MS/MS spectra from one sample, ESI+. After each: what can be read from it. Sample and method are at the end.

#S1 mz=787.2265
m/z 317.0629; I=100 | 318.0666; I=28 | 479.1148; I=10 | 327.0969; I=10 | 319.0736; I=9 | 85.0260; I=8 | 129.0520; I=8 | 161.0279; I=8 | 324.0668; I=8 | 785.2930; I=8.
Ion C34H43O21+, likely [M+H]+ of C34H42O21; structure open. Likely class: Flavonoids. Estimated probability 0.97. It comes off at 131 s.
Structure candidates for C34H42O21 [M+H]+, most likely first: 13% COc1cc(-c2oc3cc(O)cc(O)c3c(=O)c2OC2OC(COC3OC(C)C(O)C(O)C3O)C(O)C(O)C2OC2OC(CO)C(O)C(O)C2O)ccc1O; 10% COc1cc(-c2oc3cc(O)cc(O)c3c(=O)c2OC2OC(COC3OC(C)C(O)C(OC4OC(CO)C(O)C(O)C4O)C3O)C(O)C(O)C2O)ccc1O; 5% COc1cc(-c2oc3cc(O)cc(O)c3c(=O)c2OC2OC(CO)C(O)C(O)C2OC2OC(C)C(OC3OC(CO)C(O)C(O)C3O)C(O)C2O)ccc1O (in silico); 4% Isorhamnetin 3-(4Rha-galactosylrobinobioside), COc1cc(-c2oc3cc(O)cc(O)c3c(=O)c2OC2OC(COC3OC(C)C(OC4OC(CO)C(O)C(O)C4O)C(O)C3O)C(O)C(O)C2O)ccc1O; 4% COc1cc(-c2oc3cc(O)cc(O)c3c(=O)c2OC2OC(CO)C(O)C(O)C2OC2OC(C)C(O)C(O)C2OC2OC(CO)C(O)C(O)C2O)ccc1O; 64% not listed
Peak assignments: 479.1148 C22H23O12+; 317.0629 C16H13O7+

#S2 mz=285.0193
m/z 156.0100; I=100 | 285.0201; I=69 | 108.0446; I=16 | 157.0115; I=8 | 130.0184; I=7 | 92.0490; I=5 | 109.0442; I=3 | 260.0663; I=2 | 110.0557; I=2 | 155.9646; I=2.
Level 2: Sulfachloropyridazine | C10H9ClN4O2S | [M+H]+ | Nc1ccc(S(=O)(=O)Nc2ccc(Cl)nn2)cc1 Alternative with the same formula: Sulfaclozine (Nc1ccc(S(=O)(=O)Nc2cncc(Cl)n2)cc1). It comes off at 136 s.
Peak assignments: 285.0201 precursor; 156.0100 C6H6NO2S+ (C4H4ClN3 lost); 108.0446 C6H6NO+ (C4H4ClN3OS lost); 92.0490 C6H6N+ (C4H4ClN3O2S lost)

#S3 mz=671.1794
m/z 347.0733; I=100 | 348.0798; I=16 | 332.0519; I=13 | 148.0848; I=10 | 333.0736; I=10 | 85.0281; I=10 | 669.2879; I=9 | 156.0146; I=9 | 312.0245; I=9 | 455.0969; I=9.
Composition C29H35O18+; not identified further. Estimated probability 0.98. It comes off at 137 s.
Peak assignments: 347.0733 C17H15O8+; 333.0736 C20H13O5+; 85.0281 C4H5O2+

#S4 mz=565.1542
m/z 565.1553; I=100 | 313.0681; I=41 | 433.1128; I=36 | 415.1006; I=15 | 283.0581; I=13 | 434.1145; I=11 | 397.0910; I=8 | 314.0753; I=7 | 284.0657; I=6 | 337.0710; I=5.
Composition C26H29O14+; not identified further. Likely class: Flavonoids. Estimated probability 1.00. It comes off at 139 s.
Peak assignments: 565.1553 precursor; 433.1128 C21H21O10+ (C5H8O4 lost); 415.1006 C21H19O9+ (C5H10O5 lost); 397.0910 C21H17O8+ (C5H12O6 lost); 337.0710 C19H13O6+; 313.0681 C17H13O6+; 283.0581 C16H11O5+

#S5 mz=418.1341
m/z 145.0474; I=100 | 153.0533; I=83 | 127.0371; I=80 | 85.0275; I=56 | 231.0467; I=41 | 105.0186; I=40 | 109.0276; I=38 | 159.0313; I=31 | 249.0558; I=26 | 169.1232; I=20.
Composition C17H24NO11+; not identified further. Likely class: Organooxygen compounds. Estimated probability 1.00. It comes off at 149 s.
Peak assignments: 169.1232 C10H17O2+; 153.0533 C8H9O3+; 145.0474 C6H9O4+; 127.0371 C6H7O3+; 109.0276 C6H5O2+; 105.0186 C3H5O4+; 85.0275 C4H5O2+

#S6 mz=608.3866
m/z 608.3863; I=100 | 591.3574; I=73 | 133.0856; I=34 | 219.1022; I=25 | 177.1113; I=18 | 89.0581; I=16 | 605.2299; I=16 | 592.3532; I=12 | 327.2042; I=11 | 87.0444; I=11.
HO-PEG13-OH, OCCOCCOCCOCCOCCOCCOCCOCCOCCOCCOCCOCCOCCO; C26H54O14, [M+NH4]+. No standard was run. Estimated probability 1.00. It comes off at 152 s.
Structure candidates for C26H54O14 [M+NH4]+, most likely first: 100% HO-PEG13-OH, OCCOCCOCCOCCOCCOCCOCCOCCOCCOCCOCCOCCOCCO; 0% not listed
Peak assignments: 608.3863 precursor; 592.3532 C25H54NO14+ (CH4 lost); 591.3574 C26H55O14+ (NH3 lost); 219.1022 C13H15O3+; 177.1113 C8H17O4+; 133.0856 C6H13O3+; 89.0581 C4H9O2+; 87.0444 C4H7O2+

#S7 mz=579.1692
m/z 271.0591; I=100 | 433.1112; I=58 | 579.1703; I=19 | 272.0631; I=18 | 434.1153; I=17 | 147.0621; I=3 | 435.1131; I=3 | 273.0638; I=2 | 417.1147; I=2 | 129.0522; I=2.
Composition C27H31O14+; not identified further. Estimated probability 1.00. It comes off at 162 s.
Peak assignments: 579.1703 precursor; 433.1112 C21H21O10+ (C6H10O4 lost); 271.0591 C15H11O5+

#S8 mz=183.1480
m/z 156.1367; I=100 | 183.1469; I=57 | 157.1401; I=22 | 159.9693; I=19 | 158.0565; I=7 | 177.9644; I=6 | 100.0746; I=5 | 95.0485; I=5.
Ion C10H19N2O+, likely [M+H]+ of C10H18N2O; structure open. Estimated probability 0.97. It comes off at 177 s.
Peak assignments: 183.1469 precursor; 156.1367 C9H18NO+ (HCN lost); 100.0746 C5H10NO+ (C5H9N lost); 95.0485 C6H7O+ (C4H12N2 lost)

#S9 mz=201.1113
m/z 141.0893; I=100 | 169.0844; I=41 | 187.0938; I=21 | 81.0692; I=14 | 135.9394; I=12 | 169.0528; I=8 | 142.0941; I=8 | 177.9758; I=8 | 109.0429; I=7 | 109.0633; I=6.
Ion C10H17O4+, likely [M+H]+ of C10H16O4; structure open. Estimated probability 0.96. It comes off at 273 s.
Structure candidates for C10H16O4 [M+H]+, most likely first: 21% dimethyl cyclohexanedicarboxylate, COC(=O)C1CCC(C(=O)OC)CC1; 8% dimethyl cyclohexane-1,1-dicarboxylate, COC(=O)C1(C(=O)OC)CCCCC1; 4% dimethyl (1R,2R)-cyclohexane-1,2-dicarboxylate, COC(=O)C1CCCCC1C(=O)OC; 4% dimethyl 3-methylcyclopentane-1,1-dicarboxylate, COC(=O)C1(C(=O)OC)CCC(C)C1; 63% not listed
Peak assignments: 169.0844 C9H13O3+ (CH4O lost); 141.0893 C8H13O2+ (C2H4O2 lost); 109.0633 C7H9O+ (C3H8O3 lost); 81.0692 C6H9+ (C4H8O4 lost)

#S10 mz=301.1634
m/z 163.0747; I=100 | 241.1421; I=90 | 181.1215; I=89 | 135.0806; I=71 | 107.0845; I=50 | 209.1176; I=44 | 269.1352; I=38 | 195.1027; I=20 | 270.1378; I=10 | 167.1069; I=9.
Ion C15H25O6+, likely [M+H]+ of C15H24O6; structure open. Estimated probability 0.95. It comes off at 340 s.
Peak assignments: 269.1352 C14H21O5+ (CH4O lost); 241.1421 C13H21O4+ (C2H4O2 lost); 209.1176 C12H17O3+ (C3H8O3 lost); 195.1027 C11H15O3+ (C4H10O3 lost); 181.1215 C11H17O2+ (C4H8O4 lost); 167.1069 C10H15O2+ (C5H10O4 lost); 163.0747 C10H11O2+ (C5H14O4 lost); 135.0806 C9H11O+ (C6H14O5 lost); 107.0845 C8H11+ (C7H14O6 lost)

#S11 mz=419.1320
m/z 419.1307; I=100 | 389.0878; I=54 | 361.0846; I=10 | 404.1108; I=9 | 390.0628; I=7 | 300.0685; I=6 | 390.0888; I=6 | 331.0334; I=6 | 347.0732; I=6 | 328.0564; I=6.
Ion C21H23O9+, likely [M+H]+ of C21H22O9; structure open. Estimated probability 0.92. It comes off at 341 s.
Peak assignments: 419.1307 precursor; 389.0878 C19H17O9+ (C2H6 lost); 347.0732 C17H15O8+ (C4H8O lost)

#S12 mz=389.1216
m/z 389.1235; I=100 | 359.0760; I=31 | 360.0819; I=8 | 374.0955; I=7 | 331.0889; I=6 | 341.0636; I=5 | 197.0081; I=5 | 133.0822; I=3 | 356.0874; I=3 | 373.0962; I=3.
Ion C20H21O8+, likely [M+H]+ of C20H20O8; structure open. Likely class: Flavonoids. Estimated probability 0.93. It comes off at 365 s.
Structure candidates for C20H20O8 [M+H]+, most likely first: 10% 5-Demethylnobiletin, COc1ccc(-c2cc(=O)c3c(O)c(OC)c(OC)c(OC)c3o2)cc1OC; 7% UNII-8YB4C23QVN, COc1ccc(-c2cc(=O)c3c(OC)c(OC)c(O)c(OC)c3o2)cc1OC; 3% 4'-hydroxy-3',5,6,7,8-pentamethoxyflavone, COc1cc(-c2cc(=O)c3c(OC)c(OC)c(OC)c(OC)c3o2)ccc1O; 80% not listed
Peak assignments: 389.1235 precursor; 359.0760 C18H15O8+ (C2H6 lost); 341.0636 C18H13O7+ (C2H8O lost); 197.0081 C8H5O6+ (C12H16O2 lost)

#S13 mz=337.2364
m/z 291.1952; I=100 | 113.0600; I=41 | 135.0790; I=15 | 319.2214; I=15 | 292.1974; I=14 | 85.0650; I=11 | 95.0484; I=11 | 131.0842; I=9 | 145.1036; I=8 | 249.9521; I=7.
Composition C20H33O4+; not identified further. Estimated probability 0.97. It comes off at 431 s.
Peak assignments: 291.1952 C18H27O3+ (C2H6O lost); 135.0790 C9H11O+; 131.0842 C10H11+; 113.0600 C6H9O2+; 95.0484 C6H7O+; 85.0650 C5H9O+

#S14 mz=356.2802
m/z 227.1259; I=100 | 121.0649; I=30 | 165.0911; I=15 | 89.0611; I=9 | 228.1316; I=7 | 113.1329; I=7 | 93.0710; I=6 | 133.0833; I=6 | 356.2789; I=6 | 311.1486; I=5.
Ion C20H38NO4+, likely [M+NH4]+ of C20H34O4; structure open. Likely class: Benzene and substituted derivatives. Estimated probability 0.96. It comes off at 449 s.
Structure candidates for C20H34O4 [M+NH4]+, most likely first: 55% CC(C)(C)CC(C)(C)c1ccc(OCCOCCOCCO)cc1; 45% not listed
Peak assignments: 356.2789 precursor; 227.1259 C12H19O4+ (C8H19N lost); 165.0911 C10H13O2+ (C10H25NO2 lost); 121.0649 C8H9O+; 113.1329 C8H17+; 93.0710 C7H9+

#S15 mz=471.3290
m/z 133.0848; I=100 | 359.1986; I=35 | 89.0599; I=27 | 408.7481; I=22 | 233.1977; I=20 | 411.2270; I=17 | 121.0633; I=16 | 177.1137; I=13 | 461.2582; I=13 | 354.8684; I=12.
Composition C26H47O7+; not identified further. Another ion of the same compound would help confirm this. Estimated probability 0.93. It comes off at 569 s.
Peak assignments: 121.0633 C8H9O+

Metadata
Species: Citrus sinensis
Instrument: maXis 4G
This injection: extract: ethanol (100%); material: leaf
Study: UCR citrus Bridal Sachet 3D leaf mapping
Tags: citrus, orange, HLB, greening, leaf
Accession: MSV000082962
